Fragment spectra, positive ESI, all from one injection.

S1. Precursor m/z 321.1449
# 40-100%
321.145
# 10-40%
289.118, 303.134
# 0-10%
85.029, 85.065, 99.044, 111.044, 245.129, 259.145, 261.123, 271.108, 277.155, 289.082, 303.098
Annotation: Composition C16H21N2O5+; not identified further. tR 3.2 min.
Fragment ions: 85.029 C4H5O2+ | 85.065 C5H9O+ | 99.044 C5H7O2+ | 111.044 C6H7O2+ | 245.129 C14H17N2O2+ loss of C2H4O3 | 259.145 C15H19N2O2+ loss of CH2O3 | 261.123 C14H17N2O3+ loss of C2H4O2 | 271.108 C15H15N2O3+ loss of CH6O2 | 277.155 C15H21N2O3+ loss of CO2 | 289.118 C15H17N2O4+ loss of CH4O | 303.134 C16H19N2O4+ loss of H2O | 321.145 C16H21N2O5+ (precursor)

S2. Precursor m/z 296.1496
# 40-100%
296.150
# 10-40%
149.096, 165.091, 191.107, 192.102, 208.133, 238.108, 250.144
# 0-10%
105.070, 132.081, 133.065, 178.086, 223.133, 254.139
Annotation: Ion C15H22NO5+, likely [M+H]+ of C15H21NO5; structure open. tR 3.3 min.
Fragment ions: 105.070 C8H9+ | 132.081 C9H10N+ | 133.065 C9H9O+ | 149.096 C10H13O+ | 165.091 C10H13O2+ | 178.086 C10H12NO2+ | 191.107 C12H15O2+ | 192.102 C11H14NO2+ | 208.133 C12H18NO2+ loss of C3H4O3 | 223.133 C13H19O3+ loss of C2H3NO2 | 238.108 C12H16NO4+ loss of C3H6O | 250.144 C14H20NO3+ loss of CH2O2 | 254.139 C13H20NO4+ loss of C2H2O | 296.150 C15H22NO5+ (precursor)

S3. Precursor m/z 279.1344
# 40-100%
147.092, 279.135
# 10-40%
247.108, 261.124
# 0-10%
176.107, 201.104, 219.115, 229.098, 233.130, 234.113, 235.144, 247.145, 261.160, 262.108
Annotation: Composition C14H19N2O4+; not identified further. tR 3.2 min.
Fragment ions: 147.092 C9H11N2+ | 229.098 C13H13N2O2+ loss of CH6O2 | 235.144 C13H19N2O2+ loss of CO2 | 247.108 C13H15N2O3+ loss of CH4O | 261.124 C14H17N2O3+ loss of H2O | 262.108 C14H16NO4+ loss of NH3 | 279.135 C14H19N2O4+ (precursor)

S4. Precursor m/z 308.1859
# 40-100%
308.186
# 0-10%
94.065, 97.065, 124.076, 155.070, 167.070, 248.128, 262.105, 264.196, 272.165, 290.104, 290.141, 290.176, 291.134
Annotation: Composition C17H26NO4+; not identified further. tR 3.2 min.
Fragment ions: 94.065 C6H8N+ | 97.065 C6H9O+ | 124.076 C7H10NO+ | 155.070 C8H11O3+ | 167.070 C9H11O3+ | 248.128 C14H18NO3+ loss of C3H8O | 264.196 C16H26NO2+ loss of CO2 | 272.165 C17H22NO2+ loss of 2 H2O | 290.176 C17H24NO3+ loss of H2O | 308.186 C17H26NO4+ (precursor)

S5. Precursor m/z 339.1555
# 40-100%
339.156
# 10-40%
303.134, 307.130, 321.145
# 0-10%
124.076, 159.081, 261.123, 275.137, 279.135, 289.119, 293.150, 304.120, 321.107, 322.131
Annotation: Composition C16H23N2O6+; not identified further. tR 3.2 min.
Fragment ions: 124.076 C7H10NO+ | 159.081 C11H11O+ | 261.123 C14H17N2O3+ loss of C2H6O3 | 279.135 C14H19N2O4+ loss of C2H4O2 | 289.119 C15H17N2O4+ loss of CH6O2 | 293.150 C15H21N2O4+ loss of CH2O2 | 303.134 C16H19N2O4+ loss of 2 H2O | 321.145 C16H21N2O5+ loss of H2O | 339.156 C16H23N2O6+ (precursor)
Ranked candidates for C16H22N2O6 [M+H]+: 13% Pyriferine b, C=C1CCC(OC)C(=O)C1=C(O)C1(C)NC(=O)CCC(N)C(=O)O1 | 87% other

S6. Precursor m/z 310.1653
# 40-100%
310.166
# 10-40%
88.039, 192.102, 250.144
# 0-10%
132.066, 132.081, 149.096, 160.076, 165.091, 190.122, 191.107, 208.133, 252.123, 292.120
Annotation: Composition C16H24NO5+; not identified further. tR 3.3 min.
Fragment ions: 88.039 C3H6NO2+ | 132.066 C5H10NO3+ | 132.081 C9H10N+ | 149.096 C10H13O+ | 160.076 C10H10NO+ | 165.091 C10H13O2+ | 190.122 C12H16NO+ | 191.107 C12H15O2+ | 192.102 C11H14NO2+ | 208.133 C12H18NO2+ | 250.144 C14H20NO3+ loss of C2H4O2 | 252.123 C13H18NO4+ loss of C3H6O | 310.166 C16H24NO5+ (precursor)

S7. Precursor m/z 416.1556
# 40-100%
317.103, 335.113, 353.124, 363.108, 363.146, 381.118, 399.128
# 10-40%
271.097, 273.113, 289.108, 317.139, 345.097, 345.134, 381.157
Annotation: Ion C18H26NO10+, likely [M+NH4]+ of C18H22O10; structure open. tR 3.3 min.
Fragment ions: 271.097 C16H15O4+ | 273.113 C16H17O4+ | 289.108 C16H17O5+ | 317.103 C17H17O6+ loss of CH9NO4 | 335.113 C17H19O7+ loss of CH7NO3 | 345.097 C18H17O7+ loss of H9NO3 | 353.124 C17H21O8+ loss of CH5NO2 | 363.108 C18H19O8+ loss of 2 H2O + NH3 | 381.118 C18H21O9+ loss of H2O + NH3 | 399.128 C18H23O10+ loss of NH3

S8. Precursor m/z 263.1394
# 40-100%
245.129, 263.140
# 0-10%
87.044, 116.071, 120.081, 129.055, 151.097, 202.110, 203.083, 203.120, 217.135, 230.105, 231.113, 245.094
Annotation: Composition C14H19N2O3+; not identified further. Possibly formed in the source. tR 3.1 min.
Fragment ions: 116.071 C5H10NO2+ | 120.081 C8H10N+ | 129.055 C6H9O3+ | 231.113 C13H15N2O2+ loss of CH4O | 245.129 C14H17N2O2+ loss of H2O | 263.140 C14H19N2O3+ (precursor)

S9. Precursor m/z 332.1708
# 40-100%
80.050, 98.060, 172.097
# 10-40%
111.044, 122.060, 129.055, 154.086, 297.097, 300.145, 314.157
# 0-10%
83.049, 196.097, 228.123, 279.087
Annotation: Composition C15H26NO7+; not identified further. tR 3.1 min.
Fragment ions: 80.050 C5H6N+ | 83.049 C5H7O+ | 98.060 C5H8NO+ | 111.044 C6H7O2+ | 122.060 C7H8NO+ | 129.055 C6H9O3+ | 154.086 C8H12NO2+ | 172.097 C8H14NO3+ | 196.097 C10H14NO3+ | 228.123 C11H18NO4+ | 300.145 C14H22NO6+ loss of CH4O

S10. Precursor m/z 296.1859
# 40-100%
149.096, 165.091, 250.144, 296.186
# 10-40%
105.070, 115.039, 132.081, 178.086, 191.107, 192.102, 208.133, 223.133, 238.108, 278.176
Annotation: Composition C16H26NO4+; not identified further. tR 3.3 min.
Fragment ions: 105.070 C8H9+ | 115.039 C5H7O3+ | 132.081 C9H10N+ | 149.096 C10H13O+ | 165.091 C10H13O2+ | 178.086 C10H12NO2+ | 191.107 C12H15O2+ | 192.102 C11H14NO2+ | 208.133 C12H18NO2+ loss of C4H8O2 | 223.133 C13H19O3+ loss of C3H7NO | 238.108 C12H16NO4+ loss of C4H10 | 250.144 C14H20NO3+ loss of C2H6O | 278.176 C16H24NO3+ loss of H2O | 296.186 C16H26NO4+ (precursor)

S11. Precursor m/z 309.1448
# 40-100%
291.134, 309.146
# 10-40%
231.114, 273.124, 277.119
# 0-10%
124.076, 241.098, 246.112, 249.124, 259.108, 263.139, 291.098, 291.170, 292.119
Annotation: Composition C15H21N2O5+; not identified further. tR 3.3 min.
Fragment ions: 124.076 C7H10NO+ | 231.114 C13H15N2O2+ loss of C2H6O3 | 241.098 C14H13N2O2+ loss of CH8O3 | 246.112 C14H16NO3+ loss of CH5NO2 | 249.124 C13H17N2O3+ loss of C2H4O2 | 259.108 C14H15N2O3+ loss of CH6O2 | 263.139 C14H19N2O3+ loss of CH2O2 | 273.124 C15H17N2O3+ loss of 2 H2O | 277.119 C14H17N2O4+ loss of CH4O | 291.134 C15H19N2O4+ loss of H2O | 292.119 C15H18NO5+ loss of NH3 | 309.146 C15H21N2O5+ (precursor)

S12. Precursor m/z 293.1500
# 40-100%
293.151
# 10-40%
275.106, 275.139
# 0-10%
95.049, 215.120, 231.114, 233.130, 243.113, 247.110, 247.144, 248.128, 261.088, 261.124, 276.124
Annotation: Composition C15H21N2O4+; not identified further. Possibly formed in the source. tR 3.1 min.
Fragment ions: 95.049 C6H7O+ | 231.114 C13H15N2O2+ loss of C2H6O2 | 243.113 C14H15N2O2+ loss of CH6O2 | 247.144 C14H19N2O2+ loss of CH2O2 | 248.128 C14H18NO3+ loss of CH3NO | 261.124 C14H17N2O3+ loss of CH4O | 275.139 C15H19N2O3+ loss of H2O | 276.124 C15H18NO4+ loss of NH3 | 293.151 C15H21N2O4+ (precursor)

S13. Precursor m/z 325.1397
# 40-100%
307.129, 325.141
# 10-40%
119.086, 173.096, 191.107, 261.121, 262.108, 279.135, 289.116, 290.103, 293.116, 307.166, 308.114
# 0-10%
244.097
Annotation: Composition C15H21N2O6+; not identified further. tR 3.2 min.
Fragment ions: 119.086 C9H11+ | 173.096 C12H13O+ | 191.107 C12H15O2+ | 244.097 C14H14NO3+ loss of CH7NO3 | 262.108 C14H16NO4+ loss of CH5NO2 | 279.135 C14H19N2O4+ loss of CH2O2 | 290.103 C15H16NO5+ loss of H2O + NH3 | 307.129 C15H19N2O5+ loss of H2O | 308.114 C15H18NO6+ loss of NH3 | 325.141 C15H21N2O6+ (precursor)

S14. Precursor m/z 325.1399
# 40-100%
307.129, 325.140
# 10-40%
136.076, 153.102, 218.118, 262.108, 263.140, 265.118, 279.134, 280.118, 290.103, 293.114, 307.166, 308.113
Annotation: Ion C15H21N2O6+, likely [M+H]+ of C15H20N2O6; structure open. Likely class: Carboxylic acids and derivatives. tR 3.1 min.
Fragment ions: 136.076 C8H10NO+ | 153.102 C8H13N2O+ | 218.118 C13H16NO2+ | 262.108 C14H16NO4+ loss of CH5NO2 | 265.118 C13H17N2O4+ loss of C2H4O2 | 279.134 C14H19N2O4+ loss of CH2O2 | 280.118 C14H18NO5+ loss of CH3NO | 290.103 C15H16NO5+ loss of H2O + NH3 | 293.114 C14H17N2O5+ loss of CH4O | 307.129 C15H19N2O5+ loss of H2O | 308.113 C15H18NO6+ loss of NH3 | 325.140 C15H21N2O6+ (precursor)

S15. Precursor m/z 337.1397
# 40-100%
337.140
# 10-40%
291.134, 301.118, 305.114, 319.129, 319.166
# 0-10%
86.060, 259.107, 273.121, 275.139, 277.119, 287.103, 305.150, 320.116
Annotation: Composition C16H21N2O6+; not identified further. tR 3.2 min.
Fragment ions: 86.060 C4H8NO+ | 259.107 C14H15N2O3+ loss of C2H6O3 | 273.121 C12H19NO6+• | 275.139 C15H19N2O3+ loss of CH2O3 | 277.119 C14H17N2O4+ loss of C2H4O2 | 287.103 C15H15N2O4+ loss of CH6O2 | 291.134 C15H19N2O4+ loss of CH2O2 | 301.118 C16H17N2O4+ loss of 2 H2O | 305.114 C15H17N2O5+ loss of CH4O | 319.129 C16H19N2O5+ loss of H2O | 337.140 C16H21N2O6+ (precursor)

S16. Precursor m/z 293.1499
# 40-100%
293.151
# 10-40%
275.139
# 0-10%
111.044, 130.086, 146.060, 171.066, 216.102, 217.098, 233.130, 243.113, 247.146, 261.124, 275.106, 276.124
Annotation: Composition C15H21N2O4+; not identified further. Possibly formed in the source. tR 3.2 min.
Fragment ions: 111.044 C6H7O2+ | 130.086 C6H12NO2+ | 146.060 C9H8NO+ | 171.066 C8H11O4+ | 216.102 C13H14NO2+ loss of C2H7NO2 | 217.098 C12H13N2O2+ loss of C3H8O2 | 243.113 C14H15N2O2+ loss of CH6O2 | 261.124 C14H17N2O3+ loss of CH4O | 275.139 C15H19N2O3+ loss of H2O | 276.124 C15H18NO4+ loss of NH3 | 293.151 C15H21N2O4+ (precursor)

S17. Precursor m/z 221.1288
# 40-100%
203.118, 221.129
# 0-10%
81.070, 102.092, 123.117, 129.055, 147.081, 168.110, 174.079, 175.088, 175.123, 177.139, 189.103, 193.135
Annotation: Ion C12H17N2O2+, likely [M+H]+ of C12H16N2O2; structure open. tR 3.2 min.
Fragment ions: 81.070 C6H9+ | 102.092 C5H12NO+ | 123.117 C9H15+ loss of C3H2N2O2 | 174.079 C10H10N2O+• | 175.088 C10H11N2O+ loss of C2H6O | 175.123 C11H15N2+ loss of CH2O2 | 177.139 C11H17N2+ loss of CO2 | 193.135 C11H17N2O+ loss of CO | 203.118 C12H15N2O+ loss of H2O | 221.129 C12H17N2O2+ (precursor)

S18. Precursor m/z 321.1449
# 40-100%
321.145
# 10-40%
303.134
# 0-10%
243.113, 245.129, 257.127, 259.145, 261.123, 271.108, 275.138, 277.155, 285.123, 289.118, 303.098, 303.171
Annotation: Composition C16H21N2O5+; not identified further. tR 3.1 min.
Fragment ions: 243.113 C14H15N2O2+ loss of C2H6O3 | 245.129 C14H17N2O2+ loss of C2H4O3 | 259.145 C15H19N2O2+ loss of CH2O3 | 261.123 C14H17N2O3+ loss of C2H4O2 | 271.108 C15H15N2O3+ loss of CH6O2 | 277.155 C15H21N2O3+ loss of CO2 | 285.123 C16H17N2O3+ loss of 2 H2O | 289.118 C15H17N2O4+ loss of CH4O | 303.134 C16H19N2O4+ loss of H2O | 321.145 C16H21N2O5+ (precursor)

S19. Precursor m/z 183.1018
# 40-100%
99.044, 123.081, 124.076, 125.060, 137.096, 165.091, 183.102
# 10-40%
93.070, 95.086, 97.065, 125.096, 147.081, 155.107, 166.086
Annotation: Composition C10H15O3+; not identified further. tR 3.2 min.
Fragment ions: 93.070 C7H9+ loss of C3H6O3 | 95.086 C7H11+ loss of C3H4O3 | 97.065 C6H9O+ loss of C4H6O2 | 99.044 C5H7O2+ loss of C5H8O | 123.081 C8H11O+ loss of C2H4O2 | 125.060 C7H9O2+ loss of C3H6O | 125.096 C8H13O+ loss of C2H2O2 | 137.096 C9H13O+ loss of CH2O2 | 147.081 C10H11O+ loss of 2 H2O | 155.107 C9H15O2+ loss of CO | 165.091 C10H13O2+ loss of H2O | 183.102 C10H15O3+ (precursor)

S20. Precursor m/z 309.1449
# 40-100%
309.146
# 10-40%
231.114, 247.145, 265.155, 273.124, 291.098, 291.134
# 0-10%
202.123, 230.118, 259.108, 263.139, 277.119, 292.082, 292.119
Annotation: Composition C15H21N2O5+; not identified further. tR 3.2 min.
Fragment ions: 202.123 C13H16NO+ | 230.118 C14H16NO2+ loss of CH5NO3 | 247.145 C14H19N2O2+ loss of CH2O3 | 259.108 C14H15N2O3+ loss of CH6O2 | 263.139 C14H19N2O3+ loss of CH2O2 | 265.155 C14H21N2O3+ loss of CO2 | 273.124 C15H17N2O3+ loss of 2 H2O | 277.119 C14H17N2O4+ loss of CH4O | 291.134 C15H19N2O4+ loss of H2O | 292.119 C15H18NO5+ loss of NH3 | 309.146 C15H21N2O5+ (precursor)

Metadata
Mass spectrometer: Q Exactive
Study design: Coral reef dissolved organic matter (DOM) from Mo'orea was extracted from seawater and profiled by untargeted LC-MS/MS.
Method: Q Exactive LC-MS/MS, PPL extract
Run type: standard
Dataset: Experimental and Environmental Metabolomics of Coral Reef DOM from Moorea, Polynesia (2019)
